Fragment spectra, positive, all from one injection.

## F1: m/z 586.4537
over 25% at m/z 586.4479 [C29H64NO10+ (precursor)].
up to 25% at m/z 88.1166 89.0600 [C4H9O2+] 119.0863 133.0862 [C6H13O3+] 177.1122 [C8H17O4+] 221.1325 [C17H17+] 239.1520 265.1616 415.2490 525.1784 525.3984 [C27H57O9+] 569.4003 569.4272 [C29H61O10+].
C29H64NO10+; most likely C29H60O10 as [M+NH4]+. No structure assigned. Class: Organooxygen compounds. (p = 0.94). Retention time: 1.4 min.
Possible structures for C29H60O10 [M+NH4]+ (probability): CCCCCCCCCCCOCCOCCOCCOCCOCCOCCOCCOCCOCCO 0.24; CCCCCCCCCC(C)OCCOCCOCCOCCOCCOCCOCCOCCOCCO (in silico) 0.05; something else 0.71

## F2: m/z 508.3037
over 25% at m/z 367.2842 [C22H39O4+] 508.3016 [C24H47NO8P+ (precursor)].
up to 25% at m/z 229.0018 435.1698 491.2300.
The ion is C24H47NO8P+. Class: Glycerophospholipids. (p = 0.97). Retention time: 1.8 min.

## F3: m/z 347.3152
over 25% at m/z 89.0621 151.0959 [C6H15O4+].
up to 25% at m/z 69.0688 [C5H9+] 95.0891 97.0675 98.9839 107.0720 133.0648 133.0827 141.0903 153.0195 286.9723.
C20H43O4+; most likely C20H42O4 as [M+H]+. No structure assigned. Class: Organooxygen compounds. (p = 0.91). Retention time: 2.7 min.
Possible structures for C20H42O4 [M+H]+ (probability): 2-[2-(2-tetradecoxyethoxy)ethoxy]ethanol, CCCCCCCCCCCCCCOCCOCCOCCO 0.52; 2-[2-(2-tetradecan-2-yloxyethoxy)ethoxy]ethanol, CCCCCCCCCCCCC(C)OCCOCCOCCO 0.06; something else 0.42

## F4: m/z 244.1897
over 25% at m/z 163.1481 [C12H19+] 181.1586 [C12H21O+] 227.1651 [C13H23O3+] 244.1898 [C13H26NO3+ (precursor)].
up to 25% at m/z 55.0553 67.0551 72.0463 95.0878 97.1001 [C7H13+] 111.0803 [C7H11O+] 121.1020 198.1815 208.1662 226.1853.
The ion is C13H26NO3+. This ion alone may not settle the call. (p = 0.94). Retention time: 3.3 min.

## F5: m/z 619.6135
over 25% at m/z 310.3100 [C20H40NO+] 619.6115 [C40H79N2O2+ (precursor)].
up to 25% at m/z 184.0714.
The ion is C40H79N2O2+. (p = 0.95). Retention time: 3.6 min.

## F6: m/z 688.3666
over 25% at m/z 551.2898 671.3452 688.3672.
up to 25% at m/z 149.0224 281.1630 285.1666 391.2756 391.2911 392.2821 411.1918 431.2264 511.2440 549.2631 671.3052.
Unknown. Retention time: 3.7 min.

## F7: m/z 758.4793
over 25% at m/z 184.0743 [C12H10NO+] 368.1336 758.4738 [C43H69NO8P+ (precursor)].
up to 25% at m/z 59.0615 413.2508 415.0230.
Level 4: C43H69NO8P+. Retention time: 3.9 min.

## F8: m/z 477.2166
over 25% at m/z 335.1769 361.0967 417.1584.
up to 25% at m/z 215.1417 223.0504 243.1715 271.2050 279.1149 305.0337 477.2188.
No confident match or formula. Retention time: 4.6 min.

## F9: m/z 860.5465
over 25% at m/z 361.2728 [C23H37O3+] 385.2755 843.5176 [C48H76O10P+] 860.5469 [C48H79NO10P+ (precursor)].
up to 25% at m/z 269.2314 675.6192 825.4980 825.5334.
The ion is C48H79NO10P+. Class: Glycerophospholipids. (p = 1.00). Retention time: 4.7 min.

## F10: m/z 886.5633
over 25% at m/z 385.2751 387.2921 [C28H37N+•] 869.5366 886.5594 [C50H81NO10P+ (precursor)].
up to 25% at m/z 697.5051 697.5457 833.5279 [C47H78O10P+] 851.4979 851.5400 [C50H78NO8P+•] 869.4509 869.4820.
The ion is C50H81NO10P+. Class: Glycerophospholipids. (p = 0.99). Retention time: 5.0 min.

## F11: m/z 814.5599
over 25% at m/z 339.2899 [C21H39O3+] 361.2755 779.5273 797.5253 814.5483 [C44H81NO10P+ (precursor)].
up to 25% at m/z 129.0555 184.0654 625.5081 724.5306 779.5490 797.5649.
The ion is C44H81NO10P+. Class: Glycerophospholipids. (p = 0.99). Retention time: 5.2 min.

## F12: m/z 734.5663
over 25% at m/z 734.5710 [C40H81NO8P+ (precursor)].
up to 25% at m/z 184.0728 [C5H15NO4P+] 185.0801 [C9H13O4+] 282.2777 [C18H36NO+] 314.2667 [C18H36NO3+] 536.5078 549.4854 [C35H65O4+] 549.5121 554.5175 572.5215 [C34H70NO5+] 593.4309 593.4980 616.1791 635.3530.
PC 32:0, C40H80NO8P, [M+H]+; phosphatidylcholine by its class-specific fragments. Only the total of carbons and double bonds is known. Retention time: 5.7 min.

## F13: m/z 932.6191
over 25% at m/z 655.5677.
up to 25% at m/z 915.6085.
The ion is C49H91NO13P+. Class: Glycerophospholipids. (p = 1.00). Retention time: 6.4 min.

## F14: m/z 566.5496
over 25% at m/z 264.2688 [C18H34N+] 548.5413 [C36H70NO2+] 566.5448 [C36H72NO3+ (precursor)].
up to 25% at m/z 252.2682 [C17H34N+] 282.2851 530.5137.
The ion is C36H72NO3+. Class: Sphingolipids. (p = 1.00). Retention time: 6.8 min.

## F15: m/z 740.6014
over 25% at m/z 740.6002 [C43H82NO8+ (precursor)].
up to 25% at m/z 250.2463 250.2613 264.2676 [C18H34N+] 362.2744 378.2744 548.5406 [C36H70NO2+] 560.5408 [C37H70NO2+] 562.5574 [C37H72NO2+] 578.5530 [C37H72NO3+] 599.5044 599.5440 681.4865 722.5809.
hexosylceramide; HexCer 18:1;O2/19:1; C43H81NO8; [M+H]+. Double-bond positions are not determined. Retention time: 6.9 min.

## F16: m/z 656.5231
over 25% at m/z 311.2589 [C19H35O3+] 639.5085 656.5270 [C41H70NO5+ (precursor)].
up to 25% at m/z 293.2184 309.0471 309.2505 335.2568 [C21H35O3+] 337.0730 385.2679 385.2875 509.4540 [C32H61O4+] 621.4327 621.4926 621.5414.
C41H70NO5+; most likely C41H66O5 as [M+NH4]+. No structure assigned. Class: Glycerolipids. (p = 0.93). Retention time: 7.0 min.

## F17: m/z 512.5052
over 25% at m/z 512.5025 [C32H66NO3+ (precursor)].
up to 25% at m/z 256.2625 [C16H34NO+] 283.2633 [C18H35O2+] 311.2949 [C20H39O2+] 327.2077 495.4722.
The ion is C32H66NO3+. (p = 0.99). Retention time: 7.6 min.

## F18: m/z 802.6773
over 25% at m/z 622.6124 [C40H80NO3+] 640.6222 [C40H82NO4+] 802.6750 [C46H92NO9+ (precursor)].
up to 25% at m/z 284.2938 604.5995 [C40H78NO2+] 784.6531.
The ion is C46H92NO9+. Class: Sphingolipids. (p = 0.98). Retention time: 7.9 min.

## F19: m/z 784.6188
over 25% at m/z 728.5547 [C41H79NO7P+] 784.6248 [C45H87NO7P+ (precursor)].
up to 25% at m/z 184.0714 264.2684 [C18H34N+] 339.2884 [C21H39O3+] 367.3246 390.2769 395.3509 [C25H47O3+] 418.3135 586.5992 587.5387 [C39H71O3+] 604.6060 643.5970 [C43H79O3+] 766.6618.
Lipid PE O-40:3 (C45H86NO7P, [M+H]+); chains and positions are not fixed. (p = 0.96). Retention time: 8.1 min.

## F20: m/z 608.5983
over 25% at m/z 264.2673 [C18H34N+] 590.5873 [C39H76NO2+] 608.5914 [C39H78NO3+ (precursor)].
up to 25% at m/z 250.2533 [C17H32N+] 282.2797 [C18H36NO+] 572.5756 [C39H74NO+].
[M+H]+ of Cer 18:1;O2/21:0, C39H77NO3 (rule-based lipid annotation). Retention time: 8.2 min.

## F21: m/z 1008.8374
over 25% at m/z 990.8288 [C60H112NO9+] 1008.8387 [C60H114NO10+ (precursor)].
up to 25% at m/z 546.5245 564.5356 [C36H70NO3+] 950.7474 950.7756.
C60H114NO10+; most likely C60H113NO10 as [M+H]+. No structure assigned. Class: Sphingolipids. (p = 0.96). Retention time: 9.2 min.
Possible structures for C60H113NO10 [M+H]+ (probability): CCCCCCC=CCCCCCCCCCC(=O)OC1C(OCC(NC(=O)C(O)CCCCCCCCCCCCCCCC)C(O)C=CCCCCCCCCCCCCC)OC(CO)C(O)C1O 0.50; something else 0.50

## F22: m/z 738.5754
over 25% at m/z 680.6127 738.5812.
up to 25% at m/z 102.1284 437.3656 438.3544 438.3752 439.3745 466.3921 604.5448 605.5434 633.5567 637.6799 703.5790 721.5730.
Not annotated. Retention time: 9.3 min.

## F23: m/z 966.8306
over 25% at m/z 948.8185 [C58H110NO8+] 966.8309 [C58H112NO9+ (precursor)].
up to 25% at m/z 264.2676 [C18H34N+] 530.5270 548.5427 931.7567.
C58H112NO9+; most likely C58H111NO9 as [M+H]+. No structure assigned. (p = 0.96). Retention time: 9.3 min.
Possible structures for C58H111NO9 [M+H]+ (probability): CCCCCCCCCCCCCC=CC(O)C(COC1OC(CO)C(O)C(O)C1OC(=O)CCCCCCCCCCCCCCC)NC(=O)CCCCCCCCCCCCCCCCC (in silico) 0.17; CCCCCCCCCCCCCC=CC(O)C(COC1OC(COC(=O)CCCCCCCCCCCCCCC)C(O)C(O)C1O)NC(=O)CCCCCCCCCCCCCCCCC (in silico) 0.03; something else 0.80

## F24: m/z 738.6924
over 25% at m/z 339.2889 [C21H39O3+] 439.4176 703.6614 [C46H87O4+] 738.7008 [C46H92NO5+ (precursor)].
up to 25% at m/z 264.2695 [C18H34N+] 623.5110 721.4838 721.6722 [C46H89O5+].
C46H92NO5+; most likely C46H88O5 as [M+NH4]+. No structure assigned. Class: Glycerolipids. (p = 1.00). Retention time: 9.8 min.

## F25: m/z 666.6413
over 25% at m/z 630.6224 648.6288 [C42H82NO3+] 666.6494.
up to 25% at m/z 252.2695 [C17H34N+] 264.2671 [C18H34N+] 618.6201 [C41H80NO2+].
The ion is C42H84NO4+. (p = 1.00). Retention time: 10.0 min.

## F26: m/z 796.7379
over 25% at m/z 523.4714 [C33H63O4+] 551.5032 [C35H67O4+] 796.7386 [C49H98NO6+ (precursor)].
C49H98NO6+; most likely C49H94O6 as [M+NH4]+. No structure assigned. Class: Glycerolipids. (p = 0.97). Retention time: 10.3 min.

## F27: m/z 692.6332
over 25% at m/z 369.3496 [C27H45+] 413.2650 414.2695 577.5183 [C40H67NO+•] 692.6273 [C47H82NO2+ (precursor)].
up to 25% at m/z 259.2446 301.1415 302.1425 675.6965.
Formula only (level 4): ion C47H82NO2+; adduct uncertain. Retention time: 10.8 min.

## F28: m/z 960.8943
over 25% at m/z 960.8970 [C61H118NO6+ (precursor)].
up to 25% at m/z 575.5047 [C37H67O4+] 577.5261 603.5352 [C39H71O4+] 605.5471 [C39H73O4+] 631.5676 [C41H75O4+] 633.5842 [C41H77O4+] 659.5980 [C43H79O4+] 661.6142 [C43H81O4+] 663.6295 [C43H83O4+] 687.6324 689.6436 [C45H85O4+] 925.7845 943.8782.
The ion is C61H118NO6+. Class: Glycerolipids. (p = 1.00). Retention time: 11.3 min.

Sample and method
Sample: run type: pooled QC
Dataset: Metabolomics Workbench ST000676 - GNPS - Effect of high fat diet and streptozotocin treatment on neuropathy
